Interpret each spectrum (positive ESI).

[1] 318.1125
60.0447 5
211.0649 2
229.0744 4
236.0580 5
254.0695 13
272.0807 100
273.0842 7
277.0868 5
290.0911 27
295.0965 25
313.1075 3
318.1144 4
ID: Unassigned. Retention time: 5.4 min.

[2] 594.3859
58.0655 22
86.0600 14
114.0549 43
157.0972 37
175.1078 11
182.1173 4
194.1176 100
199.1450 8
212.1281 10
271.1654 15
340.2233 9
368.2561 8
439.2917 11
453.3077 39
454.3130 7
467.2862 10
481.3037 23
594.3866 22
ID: C30H51N5O7, seen as [M+H]+. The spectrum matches Destruxin B, CCC(C)C1NC(=O)C2CCCN2C(=O)C(CC(C)C)OC(=O)CCNC(=O)C(C)N(C)C(=O)C(C(C)C)N(C)C1=O (MSI level 2). Regioisomers cannot be ruled out by MS2. Class: Organic acids and derivatives > Peptidomimetics. Retention time: 5.5 min.
Peaks: m/z 594.3866 C30H52N5O7+ (precursor); m/z 453.3077 C23H41N4O5+; m/z 340.2233 C17H30N3O4+; m/z 271.1654 C13H23N2O4+; m/z 212.1281 C11H18NO3+; m/z 199.1450 C10H19N2O2+; m/z 194.1176 C11H16NO2+; m/z 182.1173 C10H16NO2+; m/z 175.1078 C7H15N2O3+; m/z 157.0972 C7H13N2O2+; m/z 114.0549 C5H8NO2+; m/z 86.0600 C4H8NO+; m/z 58.0655 C3H8N+

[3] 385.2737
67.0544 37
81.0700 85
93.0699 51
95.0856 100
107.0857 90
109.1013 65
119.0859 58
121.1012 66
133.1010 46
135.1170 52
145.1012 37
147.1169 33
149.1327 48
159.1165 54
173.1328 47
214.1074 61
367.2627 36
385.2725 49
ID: terpestacin, C25H38O4, [M+H-H2O]+, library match (level 2). SMILES CC1=CCC2(C)C(=O)C(O)=C(C(C)CO)C2CC=C(C)C(O)CCC(C)=CCC1. (Organic oxygen compounds / Organooxygen compounds). Retention time: 5.5 min.
Peaks: m/z 385.2725 C25H37O3+ (precursor); m/z 367.2627 C25H35O2+ (H2O lost); m/z 173.1328 C13H17+; m/z 159.1165 C12H15+; m/z 149.1327 C11H17+; m/z 147.1169 C11H15+; m/z 145.1012 C11H13+; m/z 135.1170 C10H15+; m/z 133.1010 C10H13+; m/z 121.1012 C9H13+; m/z 119.0859 C9H11+; m/z 109.1013 C8H13+; m/z 107.0857 C8H11+; m/z 95.0856 C7H11+; m/z 93.0699 C7H9+; m/z 81.0700 C6H9+

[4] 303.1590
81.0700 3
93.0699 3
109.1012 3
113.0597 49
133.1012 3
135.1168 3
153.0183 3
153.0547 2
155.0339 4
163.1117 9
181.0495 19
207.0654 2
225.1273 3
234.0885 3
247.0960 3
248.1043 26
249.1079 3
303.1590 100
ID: Ion formula C18H23O4+; adduct and structure open. Confidence 0.98. Retention time: 5.5 min.
Peaks: m/z 303.1590 C18H23O4+ (precursor); m/z 248.1043 C14H16O4+•; m/z 247.0960 C14H15O4+ (C4H8 lost); m/z 225.1273 C16H17O+ (C2H6O3 lost); m/z 207.0654 C11H11O4+ (C7H12 lost); m/z 181.0495 C9H9O4+; m/z 163.1117 C11H15O+; m/z 155.0339 C7H7O4+; m/z 153.0547 C8H9O3+; m/z 153.0183 C7H5O4+; m/z 135.1168 C10H15+; m/z 133.1012 C10H13+; m/z 113.0597 C6H9O2+; m/z 109.1012 C8H13+; m/z 93.0699 C7H9+; m/z 81.0700 C6H9+

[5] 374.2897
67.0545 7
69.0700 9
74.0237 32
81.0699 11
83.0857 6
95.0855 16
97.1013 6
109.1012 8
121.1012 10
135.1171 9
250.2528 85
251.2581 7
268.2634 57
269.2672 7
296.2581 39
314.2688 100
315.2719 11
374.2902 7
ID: C20H40NO5+; most likely C20H39NO5 as [M+H]+. No structure assigned. Class: Carboxylic acids and derivatives. Confidence 0.96. Retention time: 5.6 min.
Candidates for C20H39NO5 [M+H]+, with the chance of each: 0.12 CCCCCCCCCCCCCC(CC(O)C(N)C(=O)O)OC(C)=O (in silico); 0.88 other
Peaks: m/z 374.2902 C20H40NO5+ (precursor); m/z 314.2688 C18H36NO3+ (C2H4O2 lost); m/z 296.2581 C18H34NO2+ (C2H6O3 lost); m/z 268.2634 C17H34NO+; m/z 250.2528 C17H32N+; m/z 135.1171 C10H15+; m/z 121.1012 C9H13+; m/z 109.1012 C8H13+; m/z 97.1013 C7H13+; m/z 95.0855 C7H11+; m/z 83.0857 C6H11+; m/z 81.0699 C6H9+; m/z 74.0237 C2H4NO2+; m/z 69.0700 C5H9+; m/z 67.0545 C5H7+

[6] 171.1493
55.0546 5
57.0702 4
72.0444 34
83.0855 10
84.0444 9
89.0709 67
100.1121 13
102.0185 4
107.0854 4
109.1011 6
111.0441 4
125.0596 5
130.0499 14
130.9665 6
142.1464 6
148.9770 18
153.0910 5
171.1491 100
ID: C9H19N2O+; most likely C9H18N2O as [M+H]+. No structure assigned. Confidence 0.92. Retention time: 5.6 min.
Candidates for C9H18N2O [M+H]+, with the chance of each: 0.14 3-Cyclohexyl-1,1-dimethylurea, CN(C)C(=O)NC1CCCCC1; 0.86 other
Peaks: m/z 171.1491 C9H19N2O+ (precursor); m/z 109.1011 C8H13+ (CH6N2O lost); m/z 107.0854 C8H11+ (CH8N2O lost); m/z 100.1121 C6H14N+ (C3H5NO lost); m/z 89.0709 C3H9N2O+ (C6H10 lost); m/z 84.0444 C4H6NO+ (C5H13N lost); m/z 83.0855 C6H11+ (C3H8N2O lost); m/z 72.0444 C3H6NO+ (C6H13N lost); m/z 57.0702 C4H9+; m/z 55.0546 C4H7+

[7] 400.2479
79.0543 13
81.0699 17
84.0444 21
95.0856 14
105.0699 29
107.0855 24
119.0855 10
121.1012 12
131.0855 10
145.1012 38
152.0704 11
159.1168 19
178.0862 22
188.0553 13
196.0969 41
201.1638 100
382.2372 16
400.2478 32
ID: Putatively Altersetin (C24H33NO4, [M+H]+): C1=CC(C=CC=CC)C(C)(C(O)=C2C(=O)C(C(C)O)N=C2O)C2CCC(C)CC12 Ambiguous: CC=CC=CC1C=CC2CC(C)CCC2C1(C)C(=O)c1c(O)[nH]c(C(C)O)c1O fits too. Retention time: 5.7 min.
Peaks: m/z 400.2478 C24H34NO4+ (precursor); m/z 382.2372 C24H32NO3+ (H2O lost); m/z 201.1638 C15H21+; m/z 196.0969 C10H14NO3+; m/z 178.0862 C10H12NO2+; m/z 159.1168 C12H15+; m/z 152.0704 C8H10NO2+; m/z 145.1012 C11H13+; m/z 131.0855 C10H11+; m/z 121.1012 C9H13+; m/z 119.0855 C9H11+; m/z 107.0855 C8H11+; m/z 105.0699 C8H9+; m/z 95.0856 C7H11+; m/z 84.0444 C4H6NO+; m/z 81.0699 C6H9+; m/z 79.0543 C6H7+

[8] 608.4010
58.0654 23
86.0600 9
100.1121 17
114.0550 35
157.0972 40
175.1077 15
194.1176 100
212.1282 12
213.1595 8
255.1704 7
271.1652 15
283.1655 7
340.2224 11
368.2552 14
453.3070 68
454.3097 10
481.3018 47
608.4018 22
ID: C31H54N5O7+; most likely C31H53N5O7 as [M+H]+. No structure assigned. Class: Peptidomimetics. Confidence 1.00. Retention time: 5.7 min.
Candidates for C31H53N5O7 [M+H]+, with the chance of each: 0.07 CCC(C)C1NC(=O)C2CCCN2C(=O)C(C(C)CC)OC(=O)CCNC(=O)C(C)N(C)C(=O)C(C(C)CC)N(C)C1=O; 0.06 CCC(C)C1N=C(O)C2CCCN2C(=O)C(CC(C)C)OC(=O)CCN=C(O)C(C)N(C)C(=O)C(C(C)CC)N(C)C1=O; 0.87 other
Peaks: m/z 608.4018 C31H54N5O7+ (precursor); m/z 481.3018 C24H41N4O6+; m/z 453.3070 C23H41N4O5+; m/z 368.2552 C19H34N3O4+; m/z 340.2224 C17H30N3O4+; m/z 283.1655 C14H23N2O4+; m/z 271.1652 C13H23N2O4+; m/z 255.1704 C13H23N2O3+; m/z 213.1595 C11H21N2O2+; m/z 212.1282 C11H18NO3+; m/z 194.1176 C11H16NO2+; m/z 175.1077 C7H15N2O3+; m/z 157.0972 C7H13N2O2+; m/z 114.0550 C5H8NO2+; m/z 100.1121 C6H14N+; m/z 86.0600 C4H8NO+; m/z 58.0654 C3H8N+

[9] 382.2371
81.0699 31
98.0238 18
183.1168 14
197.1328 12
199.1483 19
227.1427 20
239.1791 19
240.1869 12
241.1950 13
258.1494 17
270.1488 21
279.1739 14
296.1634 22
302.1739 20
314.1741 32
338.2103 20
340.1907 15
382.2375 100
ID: Ion formula C24H32NO3+; adduct and structure open. Confidence 0.93. Retention time: 6.0 min.
Peaks: m/z 382.2375 C24H32NO3+ (precursor); m/z 340.1907 C21H26NO3+ (C3H6 lost); m/z 314.1741 C19H24NO3+ (C5H8 lost); m/z 279.1739 C20H23O+; m/z 270.1488 C17H20NO2+; m/z 258.1494 C16H20NO2+; m/z 241.1950 C18H25+; m/z 240.1869 C18H24+•; m/z 239.1791 C18H23+; m/z 227.1427 C16H19O+; m/z 199.1483 C15H19+; m/z 197.1328 C15H17+; m/z 183.1168 C14H15+; m/z 98.0238 C4H4NO2+; m/z 81.0699 C6H9+

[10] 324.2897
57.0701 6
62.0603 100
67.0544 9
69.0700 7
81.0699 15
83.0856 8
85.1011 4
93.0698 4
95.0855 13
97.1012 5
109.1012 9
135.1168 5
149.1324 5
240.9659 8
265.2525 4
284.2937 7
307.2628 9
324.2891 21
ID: Lipid NAE 18:2 (C20H37NO2, [M+H]+); chains and positions are not fixed. Confidence 0.95. Retention time: 6.1 min.
Peaks: m/z 324.2891 C20H38NO2+ (precursor); m/z 307.2628 C20H35O2+ (NH3 lost); m/z 265.2525 C18H33O+ (C2H5NO lost); m/z 149.1324 C11H17+; m/z 135.1168 C10H15+; m/z 109.1012 C8H13+; m/z 97.1012 C7H13+; m/z 95.0855 C7H11+; m/z 93.0698 C7H9+; m/z 85.1011 C6H13+; m/z 83.0856 C6H11+; m/z 81.0699 C6H9+; m/z 69.0700 C5H9+; m/z 67.0544 C5H7+; m/z 62.0603 C2H8NO+; m/z 57.0701 C4H9+

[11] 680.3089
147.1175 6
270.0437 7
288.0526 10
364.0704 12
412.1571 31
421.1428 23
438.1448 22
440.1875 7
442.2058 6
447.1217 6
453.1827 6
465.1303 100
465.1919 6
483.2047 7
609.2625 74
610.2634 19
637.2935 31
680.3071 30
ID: Unknown. Retention time: 6.1 min.

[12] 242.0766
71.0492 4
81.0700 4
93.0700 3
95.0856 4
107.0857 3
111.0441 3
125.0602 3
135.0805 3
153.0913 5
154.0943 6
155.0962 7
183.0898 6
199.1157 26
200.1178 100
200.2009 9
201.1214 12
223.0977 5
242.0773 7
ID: Not annotated. Retention time: 6.1 min.

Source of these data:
Mass spectrometer: Q Exactive
Method: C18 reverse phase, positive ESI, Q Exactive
Run type: blank
Project: Chemical and Genetic Fungal Diversity
Tags: LCMS, ALTERNARIA
